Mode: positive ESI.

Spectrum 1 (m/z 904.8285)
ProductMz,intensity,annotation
265.2517,5.7,C18H33O+
575.4990,4.4,
577.5145,37.7,
579.5297,3.7,
603.5289,79.3,
605.5441,100.0,
606.5815,3.9,
606.9504,3.4,
607.1574,7.8,
607.5570,20.5,
631.5607,39.8,
887.8004,14.8,C57H107O6+ (NH3 lost)
901.9199,6.1,
904.8240,56.3,precursor
What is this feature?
The ion is best explained as C57H110NO6+. Retention time: 10.9 min.

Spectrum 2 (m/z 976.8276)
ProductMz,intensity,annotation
311.2365,1.7,C22H31O+
339.2876,1.6,C21H39O3+
603.5287,7.0,
629.5447,3.7,
631.5629,32.8,C41H75O4+
649.5150,8.4,C43H69O4+
653.5459,1.1,
655.5632,1.7,C43H75O4+
675.5302,3.4,C45H71O4+
677.5470,8.7,C45H73O4+
679.5654,1.9,C45H75O4+
894.7542,2.7,C57H100NO6+ (C6H10 lost)
959.8021,10.4,C63H107O6+ (NH3 lost)
976.8260,100.0,precursor
Identity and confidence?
Lipid: TG 60:8 (C63H106O6, [M+NH4]+). Retention time: 10.6 min.

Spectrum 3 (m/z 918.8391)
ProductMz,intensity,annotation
575.5010,7.4,C37H67O4+
577.5162,2.0,C37H69O4+
589.5138,2.4,
591.5316,6.4,C38H71O4+
603.5316,21.8,C39H71O4+
605.5468,9.4,C39H73O4+
617.5472,17.6,C40H73O4+
619.5628,40.3,C40H75O4+
621.5783,13.2,C40H77O4+
631.5626,7.5,C41H75O4+
645.5784,9.3,C42H77O4+
647.5907,1.6,
901.8181,2.1,C58H109O6+ (NH3 lost)
918.8431,100.0,precursor
Identity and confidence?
Tentative composition C58H112NO6+. Retention time: 11.0 min.

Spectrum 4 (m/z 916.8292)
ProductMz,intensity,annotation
577.5112,5.5,
601.5152,11.3,C39H69O4+
603.5273,19.1,
605.5406,10.2,C38H71NO4+•
607.5551,3.9,
615.5335,7.8,C40H71O4+
617.5484,20.8,C40H73O4+
619.5615,13.3,
621.5805,3.5,C40H77O4+
631.5602,7.3,
643.5649,4.3,C42H75O4+
898.8884,4.4,
899.8015,4.5,C58H107O6+ (NH3 lost)
916.8268,100.0,precursor
What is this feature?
Ion formula C58H110NO6+; adduct and structure open. Likely class: Glycerolipids. Retention time: 10.9 min.

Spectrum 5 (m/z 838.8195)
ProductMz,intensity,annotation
523.4764,2.4,
537.5231,9.9,C35H69O3+
551.5021,11.1,
565.5530,100.0,C37H73O3+
579.5298,2.8,
593.5851,10.3,C39H77O3+
821.7902,9.7,C53H105O5+ (NH3 lost)
838.8187,36.3,precursor
What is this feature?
Tentative composition C53H108NO5+. Retention time: 11.3 min.

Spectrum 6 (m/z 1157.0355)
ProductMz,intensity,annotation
575.5015,10.5,
577.5214,4.9,
579.5274,2.6,
601.5076,3.0,
603.5342,9.1,
605.5451,2.9,
855.7398,13.3,C55H99O6+
857.7573,14.8,C55H101O6+
859.7669,10.5,C54H101NO6+•
883.7677,18.0,C56H101NO6+•
992.8528,3.0,
1139.9921,2.2,
1140.0170,1.9,C73H135O8+ (NH3 lost)
1157.0369,100.0,precursor
Which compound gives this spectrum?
Ion formula C73H138NO8+; adduct and structure open. Retention time: 11.5 min.

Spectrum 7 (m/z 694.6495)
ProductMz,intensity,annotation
147.1171,2.1,
161.1318,2.7,
243.2104,3.2,
369.3504,17.9,C27H45+
396.1162,2.4,
397.3807,100.0,C29H49+
579.5295,91.2,
694.6422,33.4,precursor
Best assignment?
[M+NH4]+ of C47H80O2: SE 29:1/18:2, CCCCCC=CCC=CCCCCCCCC(=O)OC1CCC2(C)C(=CCC3C2CCC2(C)C(C(C)CCC(CC)C(C)C)CCC32)C1, or an isomer much like it. Likely class: Steroids and steroid derivatives. Retention time: 11.1 min.
Structure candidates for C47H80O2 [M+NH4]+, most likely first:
  SE 29:1/18:2, CCCCCC=CCC=CCCCCCCCC(=O)OC1CCC2(C)C(=CCC3C2CCC2(C)C(C(C)CCC(CC)C(C)C)CCC32)C1 (0.46)
  CCCCCC1CC1CC1CC1CCCCCCCC(=O)OC1CCC2(C)C(=CCC3C2CCC2(C)C(C(C)CCCC(C)C)CCC32)C1 (0.09)
  none of these (0.45)

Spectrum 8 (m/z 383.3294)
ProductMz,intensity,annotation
81.0706,11.8,C6H9+
95.0854,6.7,C7H11+
119.0856,9.9,C9H11+
121.1024,7.1,
135.1173,11.3,C10H15+
147.1161,10.7,C11H15+
161.1314,25.9,C12H17+
175.1483,11.3,C13H19+
189.1654,7.4,
215.1806,7.9,C16H23+ (C11H20O lost)
243.2108,8.7,C18H27+ (C9H16O lost)
247.2413,8.5,C18H31+ (C9H12O lost)
257.2226,13.3,
383.3291,100.0,precursor
What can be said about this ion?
Ion formula C27H43O+; adduct and structure open. Likely class: Steroids and steroid derivatives. Retention time: 10.9 min.
Structure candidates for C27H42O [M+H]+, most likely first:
  CC(C=CC=C(C)C1CCC2C3CCC4CCCCC4(C)C3CCC12C)=CO (0.08)
  CC(C)=CCC(=O)C(C)C1CCC2C3CC=C4CCCCC4(C)C3CCC12C (0.03)
  none of these (0.89)

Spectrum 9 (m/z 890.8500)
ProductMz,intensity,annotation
575.4996,17.2,
589.5533,21.9,C39H73O3+
591.5664,20.4,
593.5833,100.0,C39H77O3+
603.5340,9.5,
617.5836,67.2,C41H77O3+
619.6027,5.5,C41H79O3+
873.8206,11.0,
890.8506,72.2,precursor
Annotation?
Tentative composition C57H112NO5+. Retention time: 11.3 min.

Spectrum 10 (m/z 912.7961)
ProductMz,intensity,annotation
589.5162,5.6,C38H69O4+
599.4988,5.5,
601.5115,3.9,
607.8524,3.7,
608.8586,4.2,
609.8613,4.5,
610.8694,4.0,
613.5147,9.4,
615.5292,13.9,
617.5453,2.9,
625.5119,4.8,
639.5304,4.8,C42H71O4+
895.7679,11.0,
912.7936,100.0,precursor
What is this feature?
Formula only (level 4): ion C58H106NO6+; adduct uncertain. Retention time: 10.5 min.

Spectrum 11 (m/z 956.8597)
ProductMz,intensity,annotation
599.5019,17.8,C39H67O4+
601.5137,4.1,
605.5470,2.4,C39H73O4+
627.5336,2.1,C41H71O4+
629.5469,2.1,C41H73O4+
633.5786,2.8,C41H77O4+
655.5623,5.3,C43H75O4+
657.5770,10.5,
659.5942,28.8,C43H79O4+
661.6097,4.2,C43H81O4+
871.7784,1.8,C56H103O6+ (C5H11N lost)
921.8232,1.8,C61H109O5+ (H2O + NH3 lost)
939.8301,14.7,
956.8571,100.0,precursor
Which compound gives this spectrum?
Ion formula C61H114NO6+; adduct and structure open. Likely class: Glycerolipids. Retention time: 11.0 min.

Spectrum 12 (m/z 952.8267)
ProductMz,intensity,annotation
313.2518,2.3,C22H33O+
339.2895,1.3,C21H39O3+
577.5148,2.1,
603.5303,6.0,
605.5472,18.9,C39H73O4+
625.5151,2.4,C41H69O4+
631.5630,4.3,C41H75O4+
651.5313,16.5,C43H71O4+
653.5471,17.1,C43H73O4+
655.5616,2.1,C43H75O4+
679.5630,2.6,C45H75O4+
917.7925,1.3,C61H105O5+ (H2O + NH3 lost)
935.8008,17.7,C61H107O6+ (NH3 lost)
952.8262,100.0,precursor
Which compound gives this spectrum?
Level 3: TG 58:6 | C61H106O6 | [M+NH4]+. Sum composition; the individual chains are not resolved. Retention time: 10.7 min.

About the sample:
Organism: Mus musculus
Run details: genotype: db/db diabetic; method: positive ion mode; health: diabetic; material: Plasma
Title: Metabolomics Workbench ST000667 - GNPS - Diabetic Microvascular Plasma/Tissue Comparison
